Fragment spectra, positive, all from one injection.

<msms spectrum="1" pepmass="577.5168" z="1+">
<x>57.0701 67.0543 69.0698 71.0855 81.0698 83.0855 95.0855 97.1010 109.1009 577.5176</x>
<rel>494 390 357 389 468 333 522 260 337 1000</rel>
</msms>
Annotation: Best ion formula, uncertain: C37H69O4+. RT = 433 s.
Peak assignments: m/z 57.0701 C4H9+; m/z 67.0543 C5H7+; m/z 69.0698 C5H9+; m/z 71.0855 C5H11+; m/z 81.0698 C6H9+; m/z 83.0855 C6H11+; m/z 95.0855 C7H11+; m/z 97.1010 C7H13+; m/z 109.1009 C8H13+; m/z 577.5176 precursor

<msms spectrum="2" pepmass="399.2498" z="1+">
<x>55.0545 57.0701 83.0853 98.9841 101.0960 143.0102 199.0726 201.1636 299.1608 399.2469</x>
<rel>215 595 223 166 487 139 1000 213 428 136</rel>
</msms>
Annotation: [M+H]+ of C18H39O7P: Tri(butoxyethyl)phosphate, CCCCOCCOP(=O)(OCCOCCCC)OCCOCCCC. Likely class: Organic phosphoric acids and derivatives. RT = 405 s.
Peak assignments: m/z 55.0545 C4H7+; m/z 57.0701 C4H9+; m/z 83.0853 C6H11+; m/z 98.9841 H4O4P+; m/z 101.0960 C6H13O+; m/z 143.0102 C2H8O5P+; m/z 199.0726 C6H16O5P+; m/z 201.1636 C15H21+; m/z 299.1608 C12H28O6P+; m/z 399.2469 precursor
Candidates for C18H39O7P [M+H]+, with the chance of each: Tri(butoxyethyl)phosphate, CCCCOCCOP(=O)(OCCOCCCC)OCCOCCCC, p=0.95; other, p=0.05

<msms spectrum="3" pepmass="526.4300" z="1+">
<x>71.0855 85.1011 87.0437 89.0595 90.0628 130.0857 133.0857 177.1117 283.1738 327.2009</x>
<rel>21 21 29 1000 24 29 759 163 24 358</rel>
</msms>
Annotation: Ion C27H60NO8+, likely [M+NH4]+ of C27H56O8; structure open. Likely class: Organooxygen compounds. RT = 454 s.
Peak assignments: m/z 327.2009 C14H31O8+
Candidates for C27H56O8 [M+NH4]+, with the chance of each: CCCCCCCCCCCCCOCCOCCOCCOCCOCCOCCOCCO, p=0.19; CCCCCCCCCCCC(C)OCCOCCOCCOCCOCCOCCOCCO (in silico), p=0.10; other, p=0.71

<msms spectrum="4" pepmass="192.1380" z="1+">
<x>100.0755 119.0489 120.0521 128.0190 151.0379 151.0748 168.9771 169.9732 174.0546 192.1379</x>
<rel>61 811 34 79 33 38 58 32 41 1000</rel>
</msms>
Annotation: The ion is C12H18NO+. RT = 279 s.
Peak assignments: m/z 100.0755 C5H10NO+ (C7H8 lost); m/z 119.0489 C8H7O+ (C4H11N lost); m/z 192.1379 precursor

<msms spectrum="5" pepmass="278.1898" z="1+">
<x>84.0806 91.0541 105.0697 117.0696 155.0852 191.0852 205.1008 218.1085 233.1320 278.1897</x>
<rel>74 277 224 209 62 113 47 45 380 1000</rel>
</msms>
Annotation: Amitriptyline, C20H23N, [M+H]+, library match (level 2). SMILES CN(C)CCC=C1c2ccccc2CCc2ccccc21. RT = 275 s.
Peak assignments: m/z 84.0806 C5H10N+; m/z 91.0541 C7H7+ benzyl/tropylium; m/z 105.0697 C8H9+; m/z 117.0696 C9H9+; m/z 155.0852 C12H11+; m/z 191.0852 C15H11+ (C5H13N lost); m/z 205.1008 C16H13+ (C4H11N lost); m/z 218.1085 C17H14+•; m/z 233.1320 C18H17+ (C2H7N lost); m/z 278.1897 precursor

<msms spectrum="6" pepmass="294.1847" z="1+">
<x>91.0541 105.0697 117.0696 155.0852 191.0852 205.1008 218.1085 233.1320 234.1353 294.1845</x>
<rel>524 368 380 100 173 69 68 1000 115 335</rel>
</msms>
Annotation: The ion is C20H24NO+. RT = 283 s.
Peak assignments: m/z 91.0541 C7H7+; m/z 105.0697 C8H9+; m/z 117.0696 C9H9+; m/z 155.0852 C12H11+; m/z 191.0852 C15H11+; m/z 205.1008 C16H13+ (C4H11NO lost); m/z 233.1320 C18H17+ (C2H7NO lost); m/z 294.1845 precursor

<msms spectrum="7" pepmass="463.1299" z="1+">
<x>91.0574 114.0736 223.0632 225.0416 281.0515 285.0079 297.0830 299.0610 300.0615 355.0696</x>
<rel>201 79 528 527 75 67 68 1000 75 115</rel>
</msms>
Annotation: The ion is C23H22F3N2O3S+. RT = 466 s.
Peak assignments: m/z 91.0574 C4H11S+; m/z 281.0515 C16H7F2N2O+; m/z 355.0696 C19H13F2N2OS+

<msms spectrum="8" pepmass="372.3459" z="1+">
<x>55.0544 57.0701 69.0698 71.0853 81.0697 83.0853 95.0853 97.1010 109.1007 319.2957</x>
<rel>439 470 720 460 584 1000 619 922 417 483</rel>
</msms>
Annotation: The ion is C22H46NO3+. RT = 398 s.
Peak assignments: m/z 55.0544 C4H7+; m/z 57.0701 C4H9+; m/z 69.0698 C5H9+; m/z 71.0853 C5H11+; m/z 81.0697 C6H9+; m/z 83.0853 C6H11+; m/z 95.0853 C7H11+; m/z 97.1010 C7H13+; m/z 109.1007 C8H13+

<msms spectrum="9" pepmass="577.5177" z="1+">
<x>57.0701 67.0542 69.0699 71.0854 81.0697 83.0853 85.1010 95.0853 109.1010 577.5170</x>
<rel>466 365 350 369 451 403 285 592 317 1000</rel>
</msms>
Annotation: Best ion formula, uncertain: C37H69O4+. RT = 466 s.
Peak assignments: m/z 57.0701 C4H9+; m/z 67.0542 C5H7+; m/z 69.0699 C5H9+; m/z 71.0854 C5H11+; m/z 81.0697 C6H9+; m/z 83.0853 C6H11+; m/z 85.1010 C6H13+; m/z 95.0853 C7H11+; m/z 109.1010 C8H13+; m/z 577.5170 precursor

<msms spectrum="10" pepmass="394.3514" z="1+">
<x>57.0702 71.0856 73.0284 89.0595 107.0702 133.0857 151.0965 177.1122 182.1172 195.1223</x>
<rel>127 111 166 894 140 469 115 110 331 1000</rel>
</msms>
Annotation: Ion C21H48NO5+, likely [M+NH4]+ of C21H44O5; structure open. Likely class: Organooxygen compounds. RT = 457 s.
Peak assignments: m/z 57.0702 C4H9+; m/z 71.0856 C5H11+; m/z 73.0284 C3H5O2+; m/z 107.0702 C4H11O3+; m/z 151.0965 C6H15O4+; m/z 195.1223 C8H19O5+
Candidates for C21H44O5 [M+NH4]+, with the chance of each: 2-[2-[2-(2-tridecoxyethoxy)ethoxy]ethoxy]ethanol, CCCCCCCCCCCCCOCCOCCOCCOCCO, p=0.13; 2-[2-[2-(2-tridecan-7-yloxyethoxy)ethoxy]ethoxy]ethanol, CCCCCCC(CCCCCC)OCCOCCOCCOCCO, p=0.06; CCCCCCCCCCCC(C)OCCOCCOCCOCCO (in silico), p=0.04; other, p=0.77

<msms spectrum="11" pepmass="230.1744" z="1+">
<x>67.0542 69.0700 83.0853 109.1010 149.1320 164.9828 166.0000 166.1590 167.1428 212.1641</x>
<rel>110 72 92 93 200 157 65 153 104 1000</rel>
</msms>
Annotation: Ion C12H24NO3+, likely [M+H]+ of C12H23NO3; structure open. RT = 250 s.
Peak assignments: m/z 67.0542 C5H7+; m/z 69.0700 C5H9+; m/z 83.0853 C6H11+; m/z 109.1010 C8H13+; m/z 149.1320 C11H17+ (CH7NO3 lost); m/z 166.1590 C11H20N+ (CH2O2 + H2O lost); m/z 167.1428 C11H19O+ (CH5NO2 lost); m/z 212.1641 C12H22NO2+ (H2O lost)
Candidates for C12H23NO3 [M+H]+, with the chance of each: 12-amino-12-oxododecanoic acid, NC(=O)CCCCCCCCCCC(=O)O (in silico), p=0.21; other, p=0.79

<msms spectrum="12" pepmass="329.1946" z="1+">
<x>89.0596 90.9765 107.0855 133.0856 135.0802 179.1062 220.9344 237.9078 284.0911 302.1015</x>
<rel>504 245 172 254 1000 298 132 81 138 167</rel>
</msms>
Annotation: Ion C17H29O6+, likely [M+H]+ of C17H28O6; structure open. RT = 269 s.
Peak assignments: m/z 89.0596 C4H9O2+; m/z 107.0855 C8H11+; m/z 133.0856 C6H13O3+; m/z 135.0802 C9H11O+; m/z 179.1062 C11H15O2+
Candidates for C17H28O6 [M+H]+, with the chance of each: Cc1ccc(OCCOCCOCCOCCOCCO)cc1, p=0.49; other, p=0.51

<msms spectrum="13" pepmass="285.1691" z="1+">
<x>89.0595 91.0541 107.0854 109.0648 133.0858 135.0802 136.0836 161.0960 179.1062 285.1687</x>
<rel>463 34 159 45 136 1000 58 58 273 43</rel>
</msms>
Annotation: Ion C15H25O5+, likely [M+H]+ of C15H24O5; structure open. Likely class: Phenol ethers. RT = 262 s.
Peak assignments: m/z 89.0595 C4H9O2+; m/z 107.0854 C8H11+; m/z 109.0648 C7H9O+; m/z 133.0858 C6H13O3+; m/z 135.0802 C9H11O+; m/z 179.1062 C11H15O2+; m/z 285.1687 precursor
Candidates for C15H24O5 [M+H]+, with the chance of each: CC1=CC2OCCOCCOCCOCCOC2C=C1, p=0.14; 2-[2-[2-[2-(3-methylphenoxy)ethoxy]ethoxy]ethoxy]ethanol, Cc1cccc(OCCOCCOCCOCCO)c1, p=0.11; 2-[2-[2-[2-(4-methylphenoxy)ethoxy]ethoxy]ethoxy]ethanol, Cc1ccc(OCCOCCOCCOCCO)cc1, p=0.11; other, p=0.64

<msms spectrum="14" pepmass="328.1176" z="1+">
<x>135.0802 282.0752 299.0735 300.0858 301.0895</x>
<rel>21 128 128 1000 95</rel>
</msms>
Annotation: Ion C18H18NO5+, likely [M+H]+ of C18H17NO5; structure open. RT = 272 s.
Peak assignments: m/z 282.0752 C16H12NO4+ (C2H6O lost); m/z 300.0858 C16H14NO5+ (C2H4 lost)

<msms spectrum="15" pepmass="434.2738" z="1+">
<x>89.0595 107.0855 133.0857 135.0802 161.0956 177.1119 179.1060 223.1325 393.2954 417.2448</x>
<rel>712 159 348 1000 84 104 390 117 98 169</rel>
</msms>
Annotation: Ion C21H40NO8+, likely [M+NH4]+ of C21H36O8; structure open. RT = 277 s.
Peak assignments: m/z 89.0595 C4H9O2+; m/z 107.0855 C8H11+; m/z 133.0857 C6H13O3+; m/z 135.0802 C9H11O+; m/z 161.0956 C11H13O+; m/z 177.1119 C8H17O4+; m/z 179.1060 C11H15O2+; m/z 223.1325 C13H19O3+

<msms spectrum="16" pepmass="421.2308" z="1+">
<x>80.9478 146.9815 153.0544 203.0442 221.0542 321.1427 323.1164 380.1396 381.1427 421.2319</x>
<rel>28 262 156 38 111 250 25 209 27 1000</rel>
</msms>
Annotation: Ion C18H39NaO7P+, likely [M+Na]+ of C18H39O7P; structure open. Likely class: Organic phosphoric acids and derivatives. RT = 405 s.
Peak assignments: m/z 146.9815 C2H5NaO4P+; m/z 153.0544 C8H9O3+; m/z 203.0442 C6H13NaO4P+; m/z 221.0542 C6H15NaO5P+; m/z 321.1427 C12H27NaO6P+; m/z 421.2319 precursor
Candidates for C18H39O7P [M+Na]+, with the chance of each: Tri(butoxyethyl)phosphate, CCCCOCCOP(=O)(OCCOCCCC)OCCOCCCC, p=0.16; other, p=0.84

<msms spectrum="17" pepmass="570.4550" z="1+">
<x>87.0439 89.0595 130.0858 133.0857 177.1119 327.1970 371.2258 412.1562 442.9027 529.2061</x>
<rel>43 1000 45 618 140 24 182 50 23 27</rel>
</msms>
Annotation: Ion C29H64NO9+, likely [M+NH4]+ of C29H60O9; structure open. RT = 453 s.
Peak assignments: m/z 87.0439 C4H7O2+; m/z 89.0595 C4H9O2+; m/z 133.0857 C6H13O3+; m/z 177.1119 C8H17O4+; m/z 371.2258 C16H35O9+
Candidates for C29H60O9 [M+NH4]+, with the chance of each: CCCCCCCCCCCC(C)OCCOCCOCCOCCOCCOCCOCCOCCO, p=0.26; CCCCCCCCCCCCCOCCOCCOCCOCCOCCOCCOCCOCCO, p=0.14; CCCCCCCCCCC(CC)OCCOCCOCCOCCOCCOCCOCCOCCO (in silico), p=0.04; CCCCCCC(CCCCCC)OCCOCCOCCOCCOCCOCCOCCOCCO (in silico), p=0.03; other, p=0.53

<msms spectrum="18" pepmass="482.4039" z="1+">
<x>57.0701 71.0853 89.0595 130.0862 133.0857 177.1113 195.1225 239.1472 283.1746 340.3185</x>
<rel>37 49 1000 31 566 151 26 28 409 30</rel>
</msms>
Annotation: Ion C25H56NO7+, likely [M+NH4]+ of C25H52O7; structure open. RT = 455 s.
Peak assignments: m/z 71.0853 C5H11+; m/z 283.1746 C12H27O7+
Candidates for C25H52O7 [M+NH4]+, with the chance of each: CCCCCCCCCCCCCOCCOCCOCCOCCOCCOCCO, p=0.28; CCCCCCCCCCCC(C)OCCOCCOCCOCCOCCOCCO (in silico), p=0.06; other, p=0.66

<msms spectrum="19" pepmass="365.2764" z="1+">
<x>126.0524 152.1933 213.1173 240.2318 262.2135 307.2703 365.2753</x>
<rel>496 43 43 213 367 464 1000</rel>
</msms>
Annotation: [M+Na]+ of C19H38N2O3: Lauramidopropyl betaine, CCCCCCCCCCCC(=O)NCCC[N+](C)(C)CC(=O)[O-], or an isomer much like it. RT = 309 s.
Peak assignments: m/z 126.0524 C4H9NNaO2+; m/z 240.2318 C15H30NO+; m/z 262.2135 C15H29NNaO+; m/z 307.2703 C17H36N2NaO+ (C2H2O2 lost); m/z 365.2753 precursor
Candidates for C19H38N2O3 [M+Na]+, with the chance of each: Lauramidopropyl betaine, CCCCCCCCCCCC(=O)NCCC[N+](C)(C)CC(=O)[O-], p=0.94; other, p=0.06

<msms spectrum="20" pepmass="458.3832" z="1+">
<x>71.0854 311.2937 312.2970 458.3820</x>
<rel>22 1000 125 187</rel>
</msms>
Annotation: The ion is best explained as C26H52NO5+. RT = 468 s.
Peak assignments: m/z 311.2937 C20H39O2+; m/z 458.3820 precursor

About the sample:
Instrument: Q Exactive
Study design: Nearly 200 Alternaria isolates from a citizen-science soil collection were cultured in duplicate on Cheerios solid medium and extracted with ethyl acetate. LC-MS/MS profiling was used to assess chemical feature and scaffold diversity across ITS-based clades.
Run type: blank
Method: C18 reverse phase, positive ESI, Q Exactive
Dataset: Chemical and Genetic Fungal Diversity
